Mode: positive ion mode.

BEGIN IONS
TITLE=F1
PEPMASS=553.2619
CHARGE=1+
121.065 2
165.055 2
243.171 4 C15H24NaO+
333.079 45 C11H18NaO10+
335.094 21 C11H20NaO10+
553.261 100 C26H42NaO11+ precursor
END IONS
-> Ion C26H42NaO11+, likely [M+Na]+ of C26H42O11; structure open. Likely class: Prenol lipids. (p = 0.98). It comes off at 5.7 min.

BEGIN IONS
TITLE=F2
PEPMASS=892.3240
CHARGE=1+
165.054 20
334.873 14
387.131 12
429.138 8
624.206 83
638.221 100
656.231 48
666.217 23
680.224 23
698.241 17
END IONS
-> Unassigned. It comes off at 5.9 min.

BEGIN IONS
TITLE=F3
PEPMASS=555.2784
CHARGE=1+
121.065 3 C8H9O+
177.054 6 C10H9O3+
333.079 54 C11H18NaO10+
335.055 2
335.094 27 C11H20NaO10+
555.277 100 C26H44NaO11+ precursor
END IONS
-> Ion C26H44NaO11+, likely [M+Na]+ of C26H44O11; structure open. (p = 0.98). It comes off at 5.5 min.

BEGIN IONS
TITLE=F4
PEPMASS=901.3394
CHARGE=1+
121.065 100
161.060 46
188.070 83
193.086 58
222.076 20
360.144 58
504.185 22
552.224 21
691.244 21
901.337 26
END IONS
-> Not annotated. It comes off at 5.4 min.

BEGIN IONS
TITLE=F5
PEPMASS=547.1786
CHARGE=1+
121.065 3 C8H9O+
130.050 2
143.046 3 C8H8NaO+
334.893 3
334.928 3
353.099 27 C18H18NaO6+
367.115 5 C19H20NaO6+
369.131 16 C19H22NaO6+
385.125 66 C19H22NaO7+
547.178 100 C25H32NaO12+ precursor
END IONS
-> Ion C25H32NaO12+, likely [M+Na]+ of C25H32O12; structure open. Likely class: Prenol lipids. (p = 0.97). It comes off at 5.5 min.
Ranked candidates for C25H32O12 [M+Na]+: 0.50 Ligstroside, CC=C1C(OC2OC(CO)C(O)C(O)C2O)OC=C(C(=O)OC)C1CC(=O)OCCc1ccc(O)cc1 | 0.04 CC=C1C(OC2OC(CO)C(O)C(O)C2O)OC=C(C(=O)OC)C1CC(=O)Oc1ccccc1CCO | 0.46 none of these

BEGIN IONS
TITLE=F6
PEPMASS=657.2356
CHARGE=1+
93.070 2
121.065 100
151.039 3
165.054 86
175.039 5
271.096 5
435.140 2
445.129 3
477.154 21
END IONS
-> Not annotated. It comes off at 5.9 min.

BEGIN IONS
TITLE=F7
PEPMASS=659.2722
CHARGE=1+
82.924 5
121.064 5 C8H9O+
204.066 24 C11H10NO3+
243.113 7 C14H15N2O2+
285.123 100 C16H17N2O3+
303.133 81 C16H19N2O4+
325.118 8 C18H17N2O4+
334.940 15
334.998 5
474.164 5 C26H24N3O6+
END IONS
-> Ion C35H39N4O9+, likely [M+H]+ of C35H38N4O9; structure open. Likely class: Tetrapyrroles and derivatives. (p = 0.91). It comes off at 5.8 min.
Ranked candidates for C35H38N4O9 [M+H]+: 0.20 COC(=O)C1C(=O)c2c([nH]c(Cc3[nH]c(C=O)c(C)c3CCO)c2C)C1c1[nH]c(C=C2NC(=O)C(C3CO3)=C2C)c(C)c1CCC(=O)O (in silico) | 0.80 none of these

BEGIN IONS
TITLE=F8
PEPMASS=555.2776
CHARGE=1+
121.065 2
151.038 1
165.055 5 C9H9O3+
177.054 2
333.079 19 C11H18NaO10+
335.094 60 C11H20NaO10+
555.277 100 C26H44NaO11+ precursor
END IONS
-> Ion C26H44NaO11+, likely [M+Na]+ of C26H44O11; structure open. Likely class: Prenol lipids. (p = 0.96). It comes off at 5.3 min.

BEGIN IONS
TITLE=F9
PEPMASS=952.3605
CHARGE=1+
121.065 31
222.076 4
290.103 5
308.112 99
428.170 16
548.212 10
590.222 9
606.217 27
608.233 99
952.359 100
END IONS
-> No confident match or formula. It comes off at 5.6 min.

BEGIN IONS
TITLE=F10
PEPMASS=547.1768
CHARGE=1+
83.049 4 C5H7O+
121.065 4 C8H9O+
188.070 15
222.075 7
353.098 24 C18H18NaO6+
360.143 12
367.114 9 C19H20NaO6+
369.129 11
385.125 69 C19H22NaO7+
547.177 100 C25H32NaO12+ precursor
END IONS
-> Ion C25H32NaO12+, likely [M+Na]+ of C25H32O12; structure open. Likely class: Prenol lipids. (p = 0.93). It comes off at 5.4 min.
Ranked candidates for C25H32O12 [M+Na]+: 0.50 Ligstroside, CC=C1C(OC2OC(CO)C(O)C(O)C2O)OC=C(C(=O)OC)C1CC(=O)OCCc1ccc(O)cc1 | 0.04 CC=C1C(OC2OC(CO)C(O)C(O)C2O)OC=C(C(=O)OC)C1CC(=O)Oc1ccccc1CCO | 0.46 none of these

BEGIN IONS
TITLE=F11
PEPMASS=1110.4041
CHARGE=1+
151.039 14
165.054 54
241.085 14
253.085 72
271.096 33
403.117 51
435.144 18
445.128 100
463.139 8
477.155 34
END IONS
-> Unassigned. It comes off at 5.7 min.

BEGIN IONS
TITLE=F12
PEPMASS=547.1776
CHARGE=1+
121.065 2 C8H9O+
143.047 3 C8H8NaO+
188.070 2
203.052 3
265.068 2 C11H14NaO6+
353.099 29 C18H18NaO6+
367.115 8 C19H20NaO6+
369.130 15 C19H22NaO6+
385.125 83 C19H22NaO7+
547.178 100 C25H32NaO12+ precursor
END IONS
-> Level 3: related to the [M+Na]+ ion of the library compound, COC(=O)C1=COC(OC2OC(CO)C(O)C(O)C2O)C(=CCOC(=O)C=Cc2ccccc2)C1CC(=O)OCCc1ccc(O)cc1, with -C9H6O2 (-146.0368 Da). Likely C25H32O12, observed as [M+Na]+. The scaffold is a hypothesis. It comes off at 5.4 min.

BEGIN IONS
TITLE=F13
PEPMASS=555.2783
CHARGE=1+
177.054 19 C10H9O3+
333.079 44 C11H18NaO10+
335.094 24 C11H20NaO10+
509.162 1
555.278 100 C26H44NaO11+ precursor
END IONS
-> Ion C26H44NaO11+, likely [M+Na]+ of C26H44O11; structure open. (p = 0.99). It comes off at 5.5 min.

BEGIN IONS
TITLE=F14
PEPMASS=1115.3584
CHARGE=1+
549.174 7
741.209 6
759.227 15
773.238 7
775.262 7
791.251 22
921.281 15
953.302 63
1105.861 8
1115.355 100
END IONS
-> No annotation. It comes off at 5.7 min.

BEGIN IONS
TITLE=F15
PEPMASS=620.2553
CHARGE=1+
151.039 35 C8H7O3+
165.054 100 C9H9O3+
193.049 20 C10H9O4+
199.096 43 C10H15O4+
207.065 8 C11H11O4+
225.075 25 C11H13O5+
331.117 73 C18H19O6+
373.127 9
391.138 12
405.153 5
END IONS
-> Ion C27H42NO15+, likely [M+NH4]+ of C27H38O15; structure open. Likely class: Prenol lipids. (p = 0.99). It comes off at 5.3 min.
Ranked candidates for C27H38O15 [M+NH4]+: 0.38 CC=C1C(OC2OC(CO)C(O)C(O)C2O)OC=C(C(=O)OC)C1CC(=O)OCC(C(=O)O)C1CCC(C)C1C(=O)O | 0.62 none of these

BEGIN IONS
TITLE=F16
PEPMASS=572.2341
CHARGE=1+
113.869 4
123.045 4
151.039 35 C8H7O3+
151.076 19 C9H11O2+
165.054 100 C9H9O3+
193.049 19 C10H9O4+
225.075 7 C11H13O5+
227.835 4
283.212 5
END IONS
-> Ion C26H38NO13+, likely [M+NH4]+ of C26H34O13; structure open. Likely class: Prenol lipids. (p = 0.99). It comes off at 5.3 min.
Ranked candidates for C26H34O13 [M+NH4]+: 0.11 CC=C1C(OC2OC(CO)C(O)C(O)C2O)OC=C(C(=O)OC)C1CC(=O)OCCc1ccc(O)c(OC)c1 | 0.08 CC=C1C(OC2OC(CO)C(O)C(O)C2O)OC=C(C(=O)OC)C1CC(=O)OCCCc1ccc(O)c(O)c1 (in silico) | 0.04 4''-Methyloleuropein, CC=C1C(OC2OC(CO)C(O)C(O)C2O)OC=C(C(=O)OC)C1CC(=O)OCCc1ccc(OC)c(O)c1 | 0.03 CC=C1C(OC2OC(CO)C(O)C(O)C2O)OC=C(C(=O)OCCCc2ccc(O)c(O)c2)C1CC(=O)OC (in silico) | 0.74 none of these

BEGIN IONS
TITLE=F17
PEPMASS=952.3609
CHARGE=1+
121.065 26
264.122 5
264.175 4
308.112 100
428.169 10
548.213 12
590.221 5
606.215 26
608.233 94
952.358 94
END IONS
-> No confident match or formula. It comes off at 5.5 min.

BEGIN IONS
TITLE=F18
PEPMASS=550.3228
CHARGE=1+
81.070 23 C6H9+
87.045 31 C4H7O2+
95.086 34 C7H11+
97.029 32 C5H5O2+
107.086 28 C8H11+
109.101 35 C8H13+
115.039 70 C5H7O3+
133.049 68 C5H9O4+
147.117 31 C11H15+
203.179 100 C15H23+
END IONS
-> Ion C26H48NO11+, likely [M+NH4]+ of C26H44O11; structure open. Likely class: Prenol lipids. (p = 0.99). It comes off at 5.6 min.

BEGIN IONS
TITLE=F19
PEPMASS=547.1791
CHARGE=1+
143.047 3
146.060 3
188.070 14
222.076 4
353.099 30 C18H18NaO6+
360.143 10
367.115 8 C19H20NaO6+
369.130 16 C19H22NaO6+
385.125 86 C19H22NaO7+
547.177 100 C25H32NaO12+ precursor
END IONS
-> Ion C25H32NaO12+, likely [M+Na]+ of C25H32O12; structure open. Likely class: Prenol lipids. (p = 0.96). It comes off at 5.4 min.
Ranked candidates for C25H32O12 [M+Na]+: 0.50 Ligstroside, CC=C1C(OC2OC(CO)C(O)C(O)C2O)OC=C(C(=O)OC)C1CC(=O)OCCc1ccc(O)cc1 | 0.04 CC=C1C(OC2OC(CO)C(O)C(O)C2O)OC=C(C(=O)OC)C1CC(=O)Oc1ccccc1CCO | 0.46 none of these

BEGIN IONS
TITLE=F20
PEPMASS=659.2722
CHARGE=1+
166.086 7 C9H12NO2+
204.065 22 C11H10NO3+
243.112 7 C14H15N2O2+
285.123 100 C16H17N2O3+
301.118 5 C16H17N2O4+
303.133 73 C16H19N2O4+
325.118 7 C18H17N2O4+
334.915 4
334.955 5
641.255 5
END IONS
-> Ion C35H39N4O9+, likely [M+H]+ of C35H38N4O9; structure open. Likely class: Tetrapyrroles and derivatives. (p = 0.92). It comes off at 5.9 min.
Ranked candidates for C35H38N4O9 [M+H]+: 0.20 COC(=O)C1C(=O)c2c([nH]c(Cc3[nH]c(C=O)c(C)c3CCO)c2C)C1c1[nH]c(C=C2NC(=O)C(C3CO3)=C2C)c(C)c1CCC(=O)O (in silico) | 0.80 none of these

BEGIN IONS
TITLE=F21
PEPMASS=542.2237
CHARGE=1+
121.065 100 C8H9O+
151.039 16 C8H7O3+
165.055 26 C9H9O3+
193.049 10 C10H9O4+
225.076 16 C11H13O5+
271.096 4
331.118 2
END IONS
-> Ion C25H36NO12+, likely [M+NH4]+ of C25H32O12; structure open. Likely class: Prenol lipids. (p = 0.99). It comes off at 5.4 min.
Ranked candidates for C25H32O12 [M+NH4]+: 0.48 Ligstroside, CC=C1C(OC2OC(CO)C(O)C(O)C2O)OC=C(C(=O)OC)C1CC(=O)OCCc1ccc(O)cc1 | 0.52 none of these

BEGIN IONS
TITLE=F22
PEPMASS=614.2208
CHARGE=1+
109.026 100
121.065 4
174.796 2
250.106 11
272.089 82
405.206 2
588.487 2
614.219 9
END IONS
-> Not annotated. It comes off at 5.5 min.

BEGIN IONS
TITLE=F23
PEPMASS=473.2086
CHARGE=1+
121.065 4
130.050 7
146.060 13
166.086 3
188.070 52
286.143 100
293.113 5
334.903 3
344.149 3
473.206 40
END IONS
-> Unassigned. It comes off at 5.6 min.

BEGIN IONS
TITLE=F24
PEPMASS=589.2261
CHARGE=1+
189.052 4 C9H10NaO3+
216.076 6 C11H13NaO3+•
233.079 1 C11H14NaO4+
352.113 3 C15H21NaO8+•
365.120 5 C16H22NaO8+
379.137 12 C17H24NaO8+
395.134 6 C19H23O9+
426.168 2
427.172 16 C22H28NaO7+
589.225 100 C28H38NaO12+ precursor
END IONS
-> Ion C28H38NaO12+, likely [M+Na]+ of C28H38O12; structure open. (p = 1.00). It comes off at 5.9 min.

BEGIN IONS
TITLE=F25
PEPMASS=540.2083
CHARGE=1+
121.065 22 C8H9O+
121.072 5
137.060 20 C8H9O2+
151.039 48 C8H7O3+
165.054 100 C9H9O3+
193.049 27 C10H9O4+
225.075 16 C11H13O5+
271.097 8 C16H15O4+
311.082 5
331.117 6 C18H19O6+
END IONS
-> The ion is C25H34NO12+. (p = 0.99). It comes off at 5.5 min.

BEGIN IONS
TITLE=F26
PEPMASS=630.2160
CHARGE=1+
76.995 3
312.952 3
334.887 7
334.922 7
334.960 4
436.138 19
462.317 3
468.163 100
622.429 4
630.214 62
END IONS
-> No confident match or formula. It comes off at 5.3 min.

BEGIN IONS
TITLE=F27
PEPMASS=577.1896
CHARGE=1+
233.064 5
334.903 10
353.100 15 C18H18NaO6+
367.113 9
369.129 21 C19H22NaO6+
383.107 5
385.125 48 C19H22NaO7+
415.133 12
545.162 28 C25H30NaO12+
577.188 100 C26H34NaO13+ precursor
END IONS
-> Ion C26H34NaO13+, likely [M+Na]+ of C26H34O13; structure open. Likely class: Prenol lipids. (p = 0.95). It comes off at 5.5 min.

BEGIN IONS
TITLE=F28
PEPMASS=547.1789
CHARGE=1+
121.065 1
143.047 1
185.044 1
203.051 1
353.058 2
353.099 21 C18H18NaO6+
367.114 4 C19H20NaO6+
369.131 11 C19H22NaO6+
385.125 54 C19H22NaO7+
547.177 100 C25H32NaO12+ precursor
END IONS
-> Ion C25H32NaO12+, likely [M+Na]+ of C25H32O12; structure open. Likely class: Prenol lipids. (p = 0.98). It comes off at 5.5 min.
Ranked candidates for C25H32O12 [M+Na]+: 0.50 Ligstroside, CC=C1C(OC2OC(CO)C(O)C(O)C2O)OC=C(C(=O)OC)C1CC(=O)OCCc1ccc(O)cc1 | 0.04 CC=C1C(OC2OC(CO)C(O)C(O)C2O)OC=C(C(=O)OC)C1CC(=O)Oc1ccccc1CCO | 0.46 none of these

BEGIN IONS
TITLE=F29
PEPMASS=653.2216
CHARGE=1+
143.047 5 C8H8NaO+
203.052 3
243.001 3
327.121 8 C17H20NaO5+
353.099 31 C18H18NaO6+
473.157 11 C26H26NaO7+
475.173 29
491.167 100 C26H28NaO8+
645.049 3
653.219 97 C32H38NaO13+ precursor
END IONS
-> Ion C32H38NaO13+, likely [M+Na]+ of C32H38O13; structure open. Likely class: Prenol lipids. (p = 0.97). It comes off at 5.9 min.
Ranked candidates for C32H38O13 [M+Na]+: 0.07 CC=C1C(OC2OC(CO)C(O)C(O)C2O)OC=C(C(=O)OCCc2ccc(O)cc2)C1CC(=O)Oc1ccc(CCO)cc1 | 0.07 CC=C1C(OC2OC(CO)C(O)C(O)C2O)OC=C(C(=O)OCCc2ccc(O)cc2)C1CC(=O)OCCc1ccc(O)cc1 | 0.86 none of these

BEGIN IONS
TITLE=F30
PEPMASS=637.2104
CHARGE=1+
62.082 3
201.894 4
405.821 5
443.129 16
457.146 6 C22H26NaO9+
459.158 5
475.157 100 C22H28NaO10+
637.208 68 C28H38NaO15+ precursor
END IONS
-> The ion is C28H38NaO15+. (p = 0.91). It comes off at 5.8 min.

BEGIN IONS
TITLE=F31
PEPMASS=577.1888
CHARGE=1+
151.075 4 C9H11O2+
173.057 6 C9H10NaO2+
188.070 12
222.075 4
383.110 36 C19H20NaO7+
390.155 12
397.124 12 C20H22NaO7+
399.142 13 C20H24NaO7+
415.136 87 C20H24NaO8+
577.188 100 C26H34NaO13+ precursor
END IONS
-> Ion C26H34NaO13+, likely [M+Na]+ of C26H34O13; structure open. Likely class: Prenol lipids. (p = 0.99). It comes off at 5.4 min.
Ranked candidates for C26H34O13 [M+Na]+: 0.24 CC=C1C(OC2OC(CO)C(O)C(O)C2O)OC=C(C(=O)OC)C1CC(=O)OCCc1ccc(O)c(OC)c1 | 0.05 4''-Methyloleuropein, CC=C1C(OC2OC(CO)C(O)C(O)C2O)OC=C(C(=O)OC)C1CC(=O)OCCc1ccc(OC)c(O)c1 | 0.05 COC(=O)C1=COC(OC2OC(CO)C(O)C(O)C2O)C(=CCO)C1CC(=O)OCCc1ccc(OC)cc1 (in silico) | 0.66 none of these

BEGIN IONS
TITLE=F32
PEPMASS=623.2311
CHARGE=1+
130.022 5
429.152 11 C21H26NaO8+
461.177 100 C22H30NaO9+
623.230 85 C28H40NaO14+ precursor
END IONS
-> The ion is C28H40NaO14+. (p = 0.97). It comes off at 5.8 min.

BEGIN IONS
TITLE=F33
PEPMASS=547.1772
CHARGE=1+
121.065 4 C8H9O+
146.060 7
188.070 24
222.075 5
353.098 29 C18H18NaO6+
360.144 22
367.114 7 C19H20NaO6+
369.130 14 C19H22NaO6+
385.125 72 C19H22NaO7+
547.177 100 C25H32NaO12+ precursor
END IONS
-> Ion C25H32NaO12+, likely [M+Na]+ of C25H32O12; structure open. Likely class: Prenol lipids. (p = 0.93). It comes off at 5.4 min.
Ranked candidates for C25H32O12 [M+Na]+: 0.50 Ligstroside, CC=C1C(OC2OC(CO)C(O)C(O)C2O)OC=C(C(=O)OC)C1CC(=O)OCCc1ccc(O)cc1 | 0.04 CC=C1C(OC2OC(CO)C(O)C(O)C2O)OC=C(C(=O)OC)C1CC(=O)Oc1ccccc1CCO | 0.46 none of these

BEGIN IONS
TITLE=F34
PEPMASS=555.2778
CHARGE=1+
177.055 3
333.079 20 C11H18NaO10+
335.094 66 C11H20NaO10+
555.277 100 C26H44NaO11+ precursor
END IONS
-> The ion is C26H44NaO11+. (p = 0.94). It comes off at 5.3 min.

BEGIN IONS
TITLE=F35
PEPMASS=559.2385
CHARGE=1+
81.070 29 C6H9+
123.117 100 C9H15+
151.039 92 C8H7O3+
151.112 22 C10H15O+
169.122 66 C10H17O2+
187.133 41 C10H19O3+
193.049 31 C10H9O4+
211.060 53 C10H11O5+
295.154 13 C16H23O5+
331.174 37 C16H27O7+
END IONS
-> Ion C26H39O13+, likely [M+H]+ of C26H38O13; structure open. (p = 0.96). It comes off at 5.4 min.

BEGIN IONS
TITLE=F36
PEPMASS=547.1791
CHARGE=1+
315.085 4
334.886 7
334.925 9
353.098 12 C18H18NaO6+
367.116 5 C19H20NaO6+
369.130 7 C19H22NaO6+
385.125 37 C19H22NaO7+
401.140 6 C16H26NaO10+
457.803 4
547.178 100 C25H32NaO12+ precursor
END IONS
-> Ion C25H32NaO12+, likely [M+Na]+ of C25H32O12; structure open. Likely class: Prenol lipids. (p = 0.90). It comes off at 5.5 min.
Ranked candidates for C25H32O12 [M+Na]+: 0.50 Ligstroside, CC=C1C(OC2OC(CO)C(O)C(O)C2O)OC=C(C(=O)OC)C1CC(=O)OCCc1ccc(O)cc1 | 0.04 CC=C1C(OC2OC(CO)C(O)C(O)C2O)OC=C(C(=O)OC)C1CC(=O)Oc1ccccc1CCO | 0.46 none of these

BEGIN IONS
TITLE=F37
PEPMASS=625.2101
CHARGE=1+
221.078 5 C10H14NaO4+
247.057 6 C11H12NaO5+
265.068 6 C11H14NaO6+
413.120 5 C20H22NaO8+
427.135 7 C21H24NaO8+
431.130 32 C20H24NaO9+
445.146 84 C21H26NaO9+
447.161 5 C21H28NaO9+
463.157 94 C21H28NaO10+
625.209 100 C27H38NaO15+ precursor
END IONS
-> Ion C27H38NaO15+, likely [M+Na]+ of C27H38O15; structure open. Likely class: Prenol lipids. (p = 0.99). It comes off at 5.3 min.
Ranked candidates for C27H38O15 [M+Na]+: 0.32 CC=C1C(OC2OC(CO)C(O)C(O)C2O)OC=C(C(=O)OC)C1CC(=O)OCC(C(=O)O)C1CCC(C)C1C(=O)O | 0.68 none of these

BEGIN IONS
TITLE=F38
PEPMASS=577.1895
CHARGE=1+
121.065 7 C8H9O+
233.062 8 C7H14NaO7+
353.099 17 C18H18NaO6+
367.114 11 C19H20NaO6+
369.131 32 C19H22NaO6+
385.124 57 C19H22NaO7+
401.140 13 C16H26NaO10+
415.314 5
545.163 49 C25H30NaO12+
577.188 100 C26H34NaO13+ precursor
END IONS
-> Ion C26H34NaO13+, likely [M+Na]+ of C26H34O13; structure open. Likely class: Prenol lipids. (p = 0.96). It comes off at 5.5 min.

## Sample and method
Organism: Fraxinus pennsylvanica
Mass spectrometer: Orbitrap Fusion
Setting: botanical garden, adult live plants
Material: stem
Title: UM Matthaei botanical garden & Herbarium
